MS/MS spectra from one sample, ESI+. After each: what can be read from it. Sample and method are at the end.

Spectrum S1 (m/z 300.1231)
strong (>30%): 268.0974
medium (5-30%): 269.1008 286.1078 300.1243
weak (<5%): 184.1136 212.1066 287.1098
Likely formula C17H17NO4 ([M+H]+, ion C17H18NO4+). Observed at 4.6 min.
Chance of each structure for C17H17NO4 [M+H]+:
  20% COC(=O)c1cc2cc3c4c(c2oc1=O)CCCN4CCC3 (in silico)
  80% none of these
Annotated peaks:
  m/z 212.1066 C14H14NO+ loss of C3H4O3
  m/z 268.0974 C16H14NO3+ loss of CH4O
  m/z 286.1078 C16H16NO4+ loss of CH2
  m/z 300.1243 precursor

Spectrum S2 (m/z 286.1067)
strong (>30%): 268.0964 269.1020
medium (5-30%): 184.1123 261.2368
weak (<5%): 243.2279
Likely formula C16H15NO4 ([M+H]+, ion C16H16NO4+). Observed at 5.0 min.
Chance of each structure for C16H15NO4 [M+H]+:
  16% Coumarin 343, O=C(O)c1cc2cc3c4c(c2oc1=O)CCCN4CCC3
  84% none of these
Annotated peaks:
  m/z 184.1123 C13H14N+ loss of C3H2O4
  m/z 268.0964 C16H14NO3+ loss of H2O

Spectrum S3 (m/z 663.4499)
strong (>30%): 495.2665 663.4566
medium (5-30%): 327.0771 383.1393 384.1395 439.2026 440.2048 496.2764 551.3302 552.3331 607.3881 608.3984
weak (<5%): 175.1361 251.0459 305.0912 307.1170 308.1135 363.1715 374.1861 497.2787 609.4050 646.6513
[M+H]+ of Tris(2,4-di-tert-butylphenyl)phosphate (C42H63O4P); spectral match. CC(C)(C)c1cc(C(C)(C)C)ccc1OP(=O)(Oc1ccc(C(C)(C)C)cc1C(C)(C)C)Oc1ccc(C(C)(C)C)cc1C(C)(C)C. Observed at 9.1 min.
Annotated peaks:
  m/z 327.0771 C18H16O4P+
  m/z 383.1393 C22H24O4P+
  m/z 439.2026 C26H32O4P+
  m/z 495.2665 C30H40O4P+ loss of C12H24
  m/z 551.3302 C34H48O4P+ loss of C8H16
  m/z 607.3881 C38H56O4P+ loss of C4H8
  m/z 663.4566 precursor

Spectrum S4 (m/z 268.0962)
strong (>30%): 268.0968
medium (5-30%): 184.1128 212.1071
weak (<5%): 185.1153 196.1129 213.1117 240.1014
The ion is C16H14NO3+. Observed at 5.0 min.
Chance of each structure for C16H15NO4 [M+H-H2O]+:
  30% Coumarin 343, O=C(O)c1cc2cc3c4c(c2oc1=O)CCCN4CCC3
  70% none of these
Annotated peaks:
  m/z 184.1128 C13H14N+ loss of C3O3
  m/z 196.1129 C14H14N+ loss of C2O3
  m/z 212.1071 C14H14NO+ loss of C2O2
  m/z 240.1014 C15H14NO2+ loss of CO
  m/z 268.0968 precursor

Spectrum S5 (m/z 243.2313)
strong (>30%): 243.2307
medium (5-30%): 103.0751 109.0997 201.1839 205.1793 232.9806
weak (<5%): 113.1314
Likely formula C15H30O2 ([M+H]+, ion C15H31O2+). Observed at 1.6 min.
Chance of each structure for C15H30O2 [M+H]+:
  43% Methyl tetradecanoate, CCCCCCCCCCCCCC(=O)OC
  10% propionyl dodecanoate, CCCCCCCCCCCC(=O)OCCC
  5% 8-methylnonyl pentanoate, CCCCC(=O)OCCCCCCCC(C)C
  3% Tridecyl acetate, CCCCCCCCCCCCCOC(C)=O
  39% none of these
Annotated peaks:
  m/z 103.0751 C5H11O2+ loss of C10H20
  m/z 109.0997 C8H13+ loss of C7H18O2
  m/z 113.1314 C8H17+ loss of C7H14O2
  m/z 201.1839 C12H25O2+ loss of C3H6
  m/z 243.2307 precursor

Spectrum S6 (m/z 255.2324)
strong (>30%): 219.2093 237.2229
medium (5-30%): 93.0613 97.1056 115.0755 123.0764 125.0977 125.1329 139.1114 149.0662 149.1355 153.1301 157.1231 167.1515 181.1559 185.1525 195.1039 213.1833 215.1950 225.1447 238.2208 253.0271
Likely formula C16H30O2 ([M+H]+, ion C16H31O2+). Observed at 1.4 min.
Annotated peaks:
  m/z 115.0755 C6H11O2+ loss of C10H20
  m/z 125.1329 C9H17+ loss of C7H14O2
  m/z 139.1114 C9H15O+ loss of C7H16O
  m/z 157.1231 C9H17O2+ loss of C7H14
  m/z 185.1525 C11H21O2+ loss of C5H10
  m/z 213.1833 C13H25O2+ loss of C3H6
  m/z 219.2093 C16H27+ loss of 2 H2O
  m/z 237.2229 C16H29O+ loss of H2O

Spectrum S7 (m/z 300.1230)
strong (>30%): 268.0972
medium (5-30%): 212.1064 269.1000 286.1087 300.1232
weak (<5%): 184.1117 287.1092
Likely formula C17H17NO4 ([M+H]+, ion C17H18NO4+). Likely class: Coumarins and derivatives. Observed at 4.6 min.
Chance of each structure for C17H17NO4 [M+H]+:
  20% COC(=O)c1cc2cc3c4c(c2oc1=O)CCCN4CCC3 (in silico)
  80% none of these
Annotated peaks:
  m/z 184.1117 C13H14N+ loss of C4H4O4
  m/z 212.1064 C14H14NO+ loss of C3H4O3
  m/z 268.0972 C16H14NO3+ loss of CH4O
  m/z 286.1087 C16H16NO4+ loss of CH2
  m/z 300.1232 precursor

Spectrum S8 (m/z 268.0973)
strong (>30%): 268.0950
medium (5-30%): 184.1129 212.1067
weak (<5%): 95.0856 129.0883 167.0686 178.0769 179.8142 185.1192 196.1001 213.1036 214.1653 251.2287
The ion is C16H14NO3+. Observed at 4.6 min.
Chance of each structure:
  30% Coumarin 343, O=C(O)c1cc2cc3c4c(c2oc1=O)CCCN4CCC3 as [M+H-H2O]+
  4% Cc1cc(=O)oc2c1c(=O)n1c3c(cccc23)CCC1 as [M+H]+
  66% none of these
Annotated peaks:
  m/z 184.1129 C13H14N+ loss of C3O3
  m/z 212.1067 C14H14NO+ loss of C2O2
  m/z 268.0950 precursor

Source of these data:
Acquired on: maXis
Preparation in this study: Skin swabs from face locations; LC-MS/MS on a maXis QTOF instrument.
Run type: pooled QC
Title: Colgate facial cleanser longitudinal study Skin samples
